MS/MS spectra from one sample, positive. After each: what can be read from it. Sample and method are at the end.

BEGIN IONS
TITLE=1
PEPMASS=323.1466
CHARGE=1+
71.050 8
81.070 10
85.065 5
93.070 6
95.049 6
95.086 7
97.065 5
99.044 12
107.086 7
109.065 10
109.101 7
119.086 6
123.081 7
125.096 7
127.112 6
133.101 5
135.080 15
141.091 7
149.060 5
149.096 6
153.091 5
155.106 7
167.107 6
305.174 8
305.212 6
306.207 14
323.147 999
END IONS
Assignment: The ion is C15H24NaO6+. Another ion of the same compound would help confirm this. Elutes at 2.5 min.
Assigned peaks: 323.147: precursor; 167.107: C10H15O2+; 155.106: C9H15O2+; 153.091: C9H13O2+; 149.096: C10H13O+; 149.060: C9H9O2+; 141.091: C8H13O2+; 135.080: C9H11O+; 133.101: C10H13+; 127.112: C8H15O+; 125.096: C8H13O+; 123.081: C8H11O+; 119.086: C9H11+; 109.101: C8H13+; 109.065: C7H9O+; 107.086: C8H11+; 99.044: C5H7O2+; 97.065: C6H9O+; 95.086: C7H11+; 95.049: C6H7O+; 93.070: C7H9+; 85.065: C5H9O+; 81.070: C6H9+; 71.050: C4H7O+

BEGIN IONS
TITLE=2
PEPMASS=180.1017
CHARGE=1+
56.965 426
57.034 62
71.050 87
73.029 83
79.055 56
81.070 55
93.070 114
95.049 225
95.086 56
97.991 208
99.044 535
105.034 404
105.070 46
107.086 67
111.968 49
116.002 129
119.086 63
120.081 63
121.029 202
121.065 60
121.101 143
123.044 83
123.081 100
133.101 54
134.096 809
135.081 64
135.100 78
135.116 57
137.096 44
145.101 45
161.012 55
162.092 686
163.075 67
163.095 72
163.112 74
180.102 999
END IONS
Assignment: Likely formula C10H13NO2 ([M+H]+, ion C10H14NO2+). Elutes at 2.5 min.
Assigned peaks: 180.102: precursor; 163.075: C10H11O2+ (NH3 lost); 162.092: C10H12NO+ (H2O lost); 137.096: C9H13O+ (HNCO lost); 135.081: C9H11O+ (CH3NO lost); 134.096: C9H12N+ (CH2O2 lost); 123.081: C8H11O+ (C2H3NO lost); 123.044: C7H7O2+ (C3H7N lost); 121.101: C9H13+ (CHNO2 lost); 121.065: C8H9O+ (C2H5NO lost); 121.029: C7H5O2+ (C3H9N lost); 120.081: C8H10N+ (C2H4O2 lost); 119.086: C9H11+ (CH3NO2 lost); 107.086: C8H11+ (C2H3NO2 lost); 105.070: C8H9+ (C2H5NO2 lost); 105.034: C7H5O+ (C3H9NO lost); 99.044: C5H7O2+ (C5H7N lost); 95.086: C7H11+ (C3H3NO2 lost); 95.049: C6H7O+ (C4H7NO lost); 93.070: C7H9+ (C3H5NO2 lost); 81.070: C6H9+ (C4H5NO2 lost); 79.055: C6H7+; 73.029: C3H5O2+; 71.050: C4H7O+; 57.034: C3H5O+

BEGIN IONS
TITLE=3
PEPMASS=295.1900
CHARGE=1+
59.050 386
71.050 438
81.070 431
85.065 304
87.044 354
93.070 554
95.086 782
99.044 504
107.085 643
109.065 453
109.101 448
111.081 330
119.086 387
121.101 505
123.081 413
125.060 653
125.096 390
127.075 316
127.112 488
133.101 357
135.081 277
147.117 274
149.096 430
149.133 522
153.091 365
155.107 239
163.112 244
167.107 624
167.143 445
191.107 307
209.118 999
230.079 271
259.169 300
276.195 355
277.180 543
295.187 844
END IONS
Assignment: The ion is C17H27O4+. Elutes at 2.5 min.
Assigned peaks: 295.187: precursor; 277.180: C17H25O3+ (H2O lost); 259.169: C17H23O2+ (2 H2O lost); 209.118: C12H17O3+ (C5H10O lost); 191.107: C12H15O2+; 167.143: C11H19O+; 167.107: C10H15O2+; 163.112: C11H15O+; 155.107: C9H15O2+; 153.091: C9H13O2+; 149.133: C11H17+; 149.096: C10H13O+; 147.117: C11H15+; 135.081: C9H11O+; 133.101: C10H13+; 127.112: C8H15O+; 127.075: C7H11O2+; 125.096: C8H13O+; 125.060: C7H9O2+; 123.081: C8H11O+; 121.101: C9H13+; 119.086: C9H11+; 111.081: C7H11O+; 109.101: C8H13+; 109.065: C7H9O+; 107.085: C8H11+; 99.044: C5H7O2+; 95.086: C7H11+; 93.070: C7H9+; 87.044: C4H7O2+; 85.065: C5H9O+; 81.070: C6H9+; 71.050: C4H7O+; 59.050: C3H7O+

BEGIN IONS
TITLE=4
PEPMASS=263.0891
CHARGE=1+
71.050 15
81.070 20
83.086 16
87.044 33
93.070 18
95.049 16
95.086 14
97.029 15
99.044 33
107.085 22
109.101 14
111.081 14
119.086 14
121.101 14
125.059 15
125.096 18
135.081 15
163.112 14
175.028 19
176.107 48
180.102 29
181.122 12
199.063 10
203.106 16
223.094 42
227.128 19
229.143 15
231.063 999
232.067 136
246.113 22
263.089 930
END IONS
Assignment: Likely formula C12H16O5 ([M+Na]+, ion C12H16NaO5+). Elutes at 2.5 min.
Assigned peaks: 263.089: precursor; 231.063: C11H12NaO4+ (CH4O lost)

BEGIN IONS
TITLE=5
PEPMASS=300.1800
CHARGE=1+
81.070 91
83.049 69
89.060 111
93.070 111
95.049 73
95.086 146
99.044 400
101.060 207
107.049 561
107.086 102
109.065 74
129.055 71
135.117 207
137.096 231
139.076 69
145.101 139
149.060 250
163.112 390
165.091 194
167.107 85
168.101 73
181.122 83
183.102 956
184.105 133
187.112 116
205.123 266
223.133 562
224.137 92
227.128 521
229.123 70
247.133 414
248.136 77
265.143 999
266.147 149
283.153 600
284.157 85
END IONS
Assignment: Likely formula C15H22O5 ([M+NH4]+, ion C15H26NO5+). Elutes at 2.6 min.
Assigned peaks: 283.153: C15H23O5+ (NH3 lost); 265.143: C15H21O4+ (H2O + NH3 lost); 247.133: C15H19O3+ (2 H2O + NH3 lost); 229.123: C15H17O2+ (H9NO3 lost); 227.128: C12H19O4+ (C3H7NO lost); 223.133: C13H19O3+ (C2H7NO2 lost); 205.123: C13H17O2+ (C2H9NO3 lost); 187.112: C13H15O+; 183.102: C10H15O3+; 181.122: C11H17O2+; 168.101: C9H14NO2+; 167.107: C10H15O2+; 165.091: C10H13O2+; 163.112: C11H15O+; 149.060: C9H9O2+; 145.101: C11H13+; 139.076: C8H11O2+; 137.096: C9H13O+; 135.117: C10H15+; 129.055: C6H9O3+; 109.065: C7H9O+; 107.086: C8H11+; 107.049: C7H7O+; 101.060: C5H9O2+; 99.044: C5H7O2+; 95.086: C7H11+; 95.049: C6H7O+; 93.070: C7H9+; 89.060: C4H9O2+; 83.049: C5H7O+; 81.070: C6H9+

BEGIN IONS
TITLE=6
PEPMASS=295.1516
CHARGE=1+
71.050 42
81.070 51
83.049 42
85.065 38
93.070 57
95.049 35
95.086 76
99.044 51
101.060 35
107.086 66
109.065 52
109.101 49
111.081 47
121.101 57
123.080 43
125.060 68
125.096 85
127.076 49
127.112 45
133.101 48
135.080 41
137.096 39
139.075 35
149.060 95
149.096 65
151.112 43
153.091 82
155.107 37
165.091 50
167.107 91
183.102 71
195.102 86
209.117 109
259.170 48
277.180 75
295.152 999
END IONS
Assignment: The ion is C14H24NaO5+. Another ion of the same compound would help confirm this. Elutes at 2.6 min.
Assigned peaks: 295.152: precursor; 209.117: C12H17O3+ (C2H7NaO2 lost); 195.102: C11H15O3+; 183.102: C10H15O3+; 167.107: C10H15O2+; 165.091: C10H13O2+; 155.107: C9H15O2+; 153.091: C9H13O2+; 151.112: C10H15O+; 149.096: C10H13O+; 149.060: C9H9O2+; 139.075: C8H11O2+; 137.096: C9H13O+; 135.080: C9H11O+; 133.101: C10H13+; 127.112: C8H15O+; 127.076: C7H11O2+; 125.096: C8H13O+; 125.060: C7H9O2+; 123.080: C8H11O+; 121.101: C9H13+; 111.081: C7H11O+; 109.101: C8H13+; 109.065: C7H9O+; 107.086: C8H11+; 101.060: C5H9O2+; 99.044: C5H7O2+; 95.086: C7H11+; 95.049: C6H7O+; 93.070: C7H9+; 85.065: C5H9O+; 83.049: C5H7O+; 81.070: C6H9+; 71.050: C4H7O+

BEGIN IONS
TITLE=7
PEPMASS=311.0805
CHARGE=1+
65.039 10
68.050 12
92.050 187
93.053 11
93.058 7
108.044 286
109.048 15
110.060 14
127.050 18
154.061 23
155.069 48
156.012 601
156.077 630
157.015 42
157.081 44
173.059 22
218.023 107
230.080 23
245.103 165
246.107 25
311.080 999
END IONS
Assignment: C12H14N4O4S, seen as [M+H]+. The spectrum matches Sulfadimethoxine, COc1cc(NS(=O)(=O)c2ccc(N)cc2)nc(OC)n1 (MSI level 2). The spectrum does not separate it from Sulfadoxine (COc1ncnc(NS(=O)(=O)c2ccc(N)cc2)c1OC). Class: Benzenoids / Benzene and substituted derivatives. Elutes at 2.6 min.
Assigned peaks: 311.080: precursor; 245.103: C12H13N4O2+ (H2O2S lost); 218.023: C6H8N3O4S+ (C6H7N lost); 156.077: C6H10N3O2+; 156.012: C6H6NO2S+; 154.061: C6H8N3O2+; 127.050: C5H7N2O2+; 110.060: C6H8NO+; 108.044: C6H6NO+; 92.050: C6H6N+; 65.039: C5H5+

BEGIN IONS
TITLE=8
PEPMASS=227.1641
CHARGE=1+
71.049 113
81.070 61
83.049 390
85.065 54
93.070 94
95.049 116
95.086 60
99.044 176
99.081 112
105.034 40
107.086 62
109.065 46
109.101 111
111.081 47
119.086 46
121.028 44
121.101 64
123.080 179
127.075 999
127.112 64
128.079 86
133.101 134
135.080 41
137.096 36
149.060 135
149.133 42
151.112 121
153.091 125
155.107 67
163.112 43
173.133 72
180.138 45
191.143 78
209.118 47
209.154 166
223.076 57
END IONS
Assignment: Likely formula C13H22O3 ([M+H]+, ion C13H23O3+). Elutes at 2.6 min.
Assigned peaks: 209.154: C13H21O2+ (H2O lost); 191.143: C13H19O+ (2 H2O lost); 173.133: C13H17+ (3 H2O lost); 163.112: C11H15O+ (C2H8O2 lost); 155.107: C9H15O2+ (C4H8O lost); 153.091: C9H13O2+ (C4H10O lost); 151.112: C10H15O+ (C3H8O2 lost); 149.133: C11H17+ (C2H6O3 lost); 133.101: C10H13+ (C3H10O3 lost); 127.112: C8H15O+; 127.075: C7H11O2+; 123.080: C8H11O+; 121.101: C9H13+; 119.086: C9H11+; 111.081: C7H11O+; 109.101: C8H13+; 109.065: C7H9O+; 107.086: C8H11+; 99.081: C6H11O+; 99.044: C5H7O2+; 95.086: C7H11+; 95.049: C6H7O+; 93.070: C7H9+; 85.065: C5H9O+; 83.049: C5H7O+; 81.070: C6H9+; 71.049: C4H7O+

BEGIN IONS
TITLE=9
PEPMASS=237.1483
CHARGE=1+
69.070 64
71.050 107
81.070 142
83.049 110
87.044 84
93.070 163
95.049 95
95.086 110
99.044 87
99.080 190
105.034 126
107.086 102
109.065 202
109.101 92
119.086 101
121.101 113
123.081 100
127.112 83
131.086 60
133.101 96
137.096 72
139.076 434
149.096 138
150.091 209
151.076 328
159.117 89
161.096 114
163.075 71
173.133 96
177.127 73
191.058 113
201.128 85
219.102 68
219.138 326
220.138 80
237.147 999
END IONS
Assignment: The ion is C14H21O3+. Elutes at 2.6 min.
Assigned peaks: 237.147: precursor; 219.138: C14H19O2+ (H2O lost); 201.128: C14H17O+ (2 H2O lost); 177.127: C12H17O+ (C2H4O2 lost); 173.133: C13H17+ (CH2O2 + H2O lost); 163.075: C10H11O2+ (C4H10O lost); 161.096: C11H13O+ (C3H8O2 lost); 159.117: C12H15+ (C2H6O3 lost); 151.076: C9H11O2+ (C5H10O lost); 149.096: C10H13O+ (C4H8O2 lost); 139.076: C8H11O2+ (C6H10O lost); 137.096: C9H13O+; 133.101: C10H13+; 131.086: C10H11+; 127.112: C8H15O+; 123.081: C8H11O+; 121.101: C9H13+; 119.086: C9H11+; 109.101: C8H13+; 109.065: C7H9O+; 107.086: C8H11+; 105.034: C7H5O+; 99.080: C6H11O+; 99.044: C5H7O2+; 95.086: C7H11+; 95.049: C6H7O+; 93.070: C7H9+; 87.044: C4H7O2+; 83.049: C5H7O+; 81.070: C6H9+; 71.050: C4H7O+; 69.070: C5H9+

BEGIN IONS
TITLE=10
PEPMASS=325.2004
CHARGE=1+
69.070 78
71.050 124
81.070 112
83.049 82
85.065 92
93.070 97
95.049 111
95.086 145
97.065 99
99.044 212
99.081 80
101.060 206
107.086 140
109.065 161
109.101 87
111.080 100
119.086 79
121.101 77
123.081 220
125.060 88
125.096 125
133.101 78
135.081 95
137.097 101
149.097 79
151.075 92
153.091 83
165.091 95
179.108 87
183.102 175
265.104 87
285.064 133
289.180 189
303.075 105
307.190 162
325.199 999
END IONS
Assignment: The ion is C18H29O5+. Elutes at 2.6 min.
Assigned peaks: 325.199: precursor; 307.190: C18H27O4+ (H2O lost); 289.180: C18H25O3+ (2 H2O lost); 183.102: C10H15O3+; 179.108: C11H15O2+; 165.091: C10H13O2+; 153.091: C9H13O2+; 151.075: C9H11O2+; 149.097: C10H13O+; 137.097: C9H13O+; 135.081: C9H11O+; 133.101: C10H13+; 125.096: C8H13O+; 125.060: C7H9O2+; 123.081: C8H11O+; 121.101: C9H13+; 119.086: C9H11+; 111.080: C7H11O+; 109.101: C8H13+; 109.065: C7H9O+; 107.086: C8H11+; 101.060: C5H9O2+; 99.081: C6H11O+; 99.044: C5H7O2+; 97.065: C6H9O+; 95.086: C7H11+; 95.049: C6H7O+; 93.070: C7H9+; 85.065: C5H9O+; 83.049: C5H7O+; 81.070: C6H9+; 71.050: C4H7O+; 69.070: C5H9+

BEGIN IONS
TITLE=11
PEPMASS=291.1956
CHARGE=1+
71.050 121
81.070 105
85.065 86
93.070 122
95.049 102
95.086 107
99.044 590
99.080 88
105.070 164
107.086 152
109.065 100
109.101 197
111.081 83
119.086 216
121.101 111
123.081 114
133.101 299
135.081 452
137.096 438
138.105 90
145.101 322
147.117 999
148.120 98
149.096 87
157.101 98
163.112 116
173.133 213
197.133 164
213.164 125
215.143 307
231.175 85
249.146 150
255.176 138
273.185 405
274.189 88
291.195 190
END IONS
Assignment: The ion is C18H27O3+. Elutes at 2.6 min.
Assigned peaks: 291.195: precursor; 273.185: C18H25O2+ (H2O lost); 255.176: C18H23O+ (2 H2O lost); 231.175: C16H23O+ (C2H4O2 lost); 215.143: C15H19O+ (C3H8O2 lost); 213.164: C16H21+ (C2H6O3 lost); 197.133: C15H17+ (C3H10O3 lost); 173.133: C13H17+; 163.112: C11H15O+; 157.101: C12H13+; 149.096: C10H13O+; 147.117: C11H15+; 145.101: C11H13+; 137.096: C9H13O+; 135.081: C9H11O+; 133.101: C10H13+; 123.081: C8H11O+; 121.101: C9H13+; 119.086: C9H11+; 111.081: C7H11O+; 109.101: C8H13+; 109.065: C7H9O+; 107.086: C8H11+; 105.070: C8H9+; 99.080: C6H11O+; 99.044: C5H7O2+; 95.086: C7H11+; 95.049: C6H7O+; 93.070: C7H9+; 85.065: C5H9O+; 81.070: C6H9+; 71.050: C4H7O+

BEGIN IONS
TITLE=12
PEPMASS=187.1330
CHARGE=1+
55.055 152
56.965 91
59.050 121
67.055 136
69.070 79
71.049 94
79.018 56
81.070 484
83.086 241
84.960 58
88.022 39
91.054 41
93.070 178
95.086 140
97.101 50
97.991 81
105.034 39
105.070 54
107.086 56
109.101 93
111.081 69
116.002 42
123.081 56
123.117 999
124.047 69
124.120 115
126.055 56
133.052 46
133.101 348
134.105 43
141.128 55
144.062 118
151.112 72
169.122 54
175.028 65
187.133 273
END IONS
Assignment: Likely formula C10H18O3 ([M+H]+, ion C10H19O3+). Elutes at 2.6 min.
Assigned peaks: 187.133: precursor; 169.122: C10H17O2+ (H2O lost); 151.112: C10H15O+ (2 H2O lost); 141.128: C9H17O+ (CH2O2 lost); 133.101: C10H13+ (3 H2O lost); 123.117: C9H15+ (CH2O2 + H2O lost); 123.081: C8H11O+ (C2H8O2 lost); 111.081: C7H11O+ (C3H8O2 lost); 109.101: C8H13+ (C2H6O3 lost); 107.086: C8H11+ (C2H8O3 lost); 105.070: C8H9+ (C2H10O3 lost); 97.101: C7H13+ (C3H6O3 lost); 95.086: C7H11+ (C3H8O3 lost); 93.070: C7H9+ (C3H10O3 lost); 91.054: C7H7+ (C3H12O3 lost); 83.086: C6H11+; 81.070: C6H9+; 79.018: C5H3O+; 71.049: C4H7O+; 69.070: C5H9+; 67.055: C5H7+; 59.050: C3H7O+; 55.055: C4H7+

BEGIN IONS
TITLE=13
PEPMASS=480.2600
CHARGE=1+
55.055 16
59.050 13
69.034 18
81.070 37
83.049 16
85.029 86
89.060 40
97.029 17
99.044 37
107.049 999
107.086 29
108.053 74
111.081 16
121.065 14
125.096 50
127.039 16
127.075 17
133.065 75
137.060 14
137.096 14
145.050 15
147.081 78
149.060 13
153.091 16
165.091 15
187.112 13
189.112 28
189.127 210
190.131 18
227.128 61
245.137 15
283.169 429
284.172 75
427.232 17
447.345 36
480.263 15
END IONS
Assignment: Level 3: C25H34O8 | [M+NH4]+ | 2-[1,7-bis(4-hydroxyphenyl)heptan-3-yloxy]-6-(hydroxymethyl)oxane-3,4,5-triol or isomer | OCC1OC(OC(CCCCc2ccc(O)cc2)CCc2ccc(O)cc2)C(O)C(O)C1O. Elutes at 2.7 min.
Assigned peaks: 480.263: precursor; 283.169: C19H23O2+; 189.127: C13H17O+; 187.112: C13H15O+; 147.081: C10H11O+; 145.050: C6H9O4+; 133.065: C9H9O+; 127.039: C6H7O3+; 121.065: C8H9O+; 107.049: C7H7O+; 97.029: C5H5O2+; 85.029: C4H5O2+; 69.034: C4H5O+

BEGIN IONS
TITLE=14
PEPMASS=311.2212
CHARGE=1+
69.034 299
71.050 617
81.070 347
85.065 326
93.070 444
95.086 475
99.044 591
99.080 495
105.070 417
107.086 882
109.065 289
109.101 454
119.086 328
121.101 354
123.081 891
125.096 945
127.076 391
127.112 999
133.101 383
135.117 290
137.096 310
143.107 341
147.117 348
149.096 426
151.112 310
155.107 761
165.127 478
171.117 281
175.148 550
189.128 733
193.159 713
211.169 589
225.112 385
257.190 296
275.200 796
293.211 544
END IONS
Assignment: The ion is C18H31O4+. Elutes at 2.7 min.
Assigned peaks: 293.211: C18H29O3+ (H2O lost); 275.200: C18H27O2+ (2 H2O lost); 257.190: C18H25O+ (3 H2O lost); 225.112: C12H17O4+ (C6H14 lost); 211.169: C13H23O2+; 193.159: C13H21O+; 175.148: C13H19+; 171.117: C13H15+; 165.127: C11H17O+; 155.107: C9H15O2+; 151.112: C10H15O+; 149.096: C10H13O+; 147.117: C11H15+; 143.107: C8H15O2+; 137.096: C9H13O+; 135.117: C10H15+; 133.101: C10H13+; 127.112: C8H15O+; 127.076: C7H11O2+; 125.096: C8H13O+; 123.081: C8H11O+; 121.101: C9H13+; 119.086: C9H11+; 109.101: C8H13+; 109.065: C7H9O+; 107.086: C8H11+; 105.070: C8H9+; 99.080: C6H11O+; 99.044: C5H7O2+; 95.086: C7H11+; 93.070: C7H9+; 85.065: C5H9O+; 81.070: C6H9+; 71.050: C4H7O+; 69.034: C4H5O+

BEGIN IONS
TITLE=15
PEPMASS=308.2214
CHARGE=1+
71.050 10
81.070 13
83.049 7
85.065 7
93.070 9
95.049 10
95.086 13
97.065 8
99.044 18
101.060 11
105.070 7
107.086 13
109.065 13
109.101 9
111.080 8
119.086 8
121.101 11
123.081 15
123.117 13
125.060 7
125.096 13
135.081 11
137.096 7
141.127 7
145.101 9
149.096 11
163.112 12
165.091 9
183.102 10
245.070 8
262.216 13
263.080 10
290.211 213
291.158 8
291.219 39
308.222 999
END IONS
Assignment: The ion is C18H30NO3+. Elutes at 2.7 min.
Assigned peaks: 308.222: precursor; 291.219: C18H29NO2+•; 290.211: C18H28NO2+ (H2O lost); 262.216: C17H28NO+ (CH2O2 lost); 183.102: C10H15O3+; 165.091: C10H13O2+; 163.112: C11H15O+; 149.096: C10H13O+; 145.101: C11H13+; 135.081: C9H11O+; 125.096: C8H13O+; 123.117: C9H15+; 123.081: C8H11O+; 121.101: C9H13+; 109.101: C8H13+; 109.065: C7H9O+; 107.086: C8H11+; 101.060: C5H9O2+; 99.044: C5H7O2+; 95.086: C7H11+; 95.049: C6H7O+; 93.070: C7H9+; 81.070: C6H9+; 71.050: C4H7O+

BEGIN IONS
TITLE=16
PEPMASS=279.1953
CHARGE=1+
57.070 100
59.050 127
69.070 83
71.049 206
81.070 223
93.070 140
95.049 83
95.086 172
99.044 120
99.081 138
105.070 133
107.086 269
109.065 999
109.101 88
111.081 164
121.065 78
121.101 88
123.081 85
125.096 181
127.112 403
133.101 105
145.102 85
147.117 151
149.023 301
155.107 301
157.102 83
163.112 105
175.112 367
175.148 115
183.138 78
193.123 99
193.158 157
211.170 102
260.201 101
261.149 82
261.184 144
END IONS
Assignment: The ion is C17H27O3+. Elutes at 2.7 min.
Assigned peaks: 261.184: C17H25O2+ (H2O lost); 211.170: C13H23O2+ (C4H4O lost); 193.158: C13H21O+ (C4H6O2 lost); 193.123: C12H17O2+ (C5H10O lost); 183.138: C11H19O2+ (C6H8O lost); 175.148: C13H19+; 175.112: C12H15O+; 163.112: C11H15O+; 155.107: C9H15O2+; 147.117: C11H15+; 145.102: C11H13+; 133.101: C10H13+; 127.112: C8H15O+; 125.096: C8H13O+; 123.081: C8H11O+; 121.101: C9H13+; 121.065: C8H9O+; 111.081: C7H11O+; 109.101: C8H13+; 109.065: C7H9O+; 107.086: C8H11+; 105.070: C8H9+; 99.081: C6H11O+; 99.044: C5H7O2+; 95.086: C7H11+; 95.049: C6H7O+; 93.070: C7H9+; 81.070: C6H9+; 71.049: C4H7O+; 69.070: C5H9+; 59.050: C3H7O+; 57.070: C4H9+

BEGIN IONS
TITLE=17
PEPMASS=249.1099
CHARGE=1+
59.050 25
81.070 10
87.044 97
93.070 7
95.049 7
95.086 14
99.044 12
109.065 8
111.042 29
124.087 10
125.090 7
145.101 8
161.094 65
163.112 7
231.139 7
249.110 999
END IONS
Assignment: Likely formula C12H18O4 ([M+Na]+, ion C12H18NaO4+). Elutes at 2.7 min.
Assigned peaks: 249.110: precursor; 163.112: C11H15O+ (CH3NaO3 lost); 161.094: C9H14NaO+ (C3H4O3 lost); 145.101: C11H13+; 111.042: C4H8NaO2+; 109.065: C7H9O+; 99.044: C5H7O2+; 95.086: C7H11+; 95.049: C6H7O+; 93.070: C7H9+; 87.044: C4H7O2+; 81.070: C6H9+; 59.050: C3H7O+

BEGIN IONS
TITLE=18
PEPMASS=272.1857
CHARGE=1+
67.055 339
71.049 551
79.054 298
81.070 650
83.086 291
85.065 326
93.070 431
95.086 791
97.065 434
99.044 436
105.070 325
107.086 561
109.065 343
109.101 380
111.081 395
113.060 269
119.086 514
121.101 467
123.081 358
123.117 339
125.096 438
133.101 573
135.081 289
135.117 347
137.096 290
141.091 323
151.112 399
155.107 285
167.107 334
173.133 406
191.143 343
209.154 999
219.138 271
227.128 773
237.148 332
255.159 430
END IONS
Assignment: The ion is C14H26NO4+. Elutes at 2.7 min.
Assigned peaks: 255.159: C14H23O4+ (NH3 lost); 237.148: C14H21O3+ (H2O + NH3 lost); 227.128: C12H19O4+ (C2H7N lost); 219.138: C14H19O2+ (2 H2O + NH3 lost); 209.154: C13H21O2+ (CH5NO2 lost); 191.143: C13H19O+ (CH7NO3 lost); 173.133: C13H17+ (CH9NO4 lost); 167.107: C10H15O2+; 155.107: C9H15O2+; 151.112: C10H15O+; 141.091: C8H13O2+; 137.096: C9H13O+; 135.117: C10H15+; 135.081: C9H11O+; 133.101: C10H13+; 125.096: C8H13O+; 123.117: C9H15+; 123.081: C8H11O+; 121.101: C9H13+; 119.086: C9H11+; 113.060: C6H9O2+; 111.081: C7H11O+; 109.101: C8H13+; 109.065: C7H9O+; 107.086: C8H11+; 105.070: C8H9+; 99.044: C5H7O2+; 97.065: C6H9O+; 95.086: C7H11+; 93.070: C7H9+; 85.065: C5H9O+; 83.086: C6H11+; 81.070: C6H9+; 79.054: C6H7+; 71.049: C4H7O+; 67.055: C5H7+

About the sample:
Source: Homo sapiens
Instrument: Q Exactive
Run details: material: oral cavity swab; method: C18 reverse phase, positive ESI, Q Exactive; extract: ethanol-water (9:1); time: day 7
Keywords: SEED, untargeted metabolomics, fecal
MassIVE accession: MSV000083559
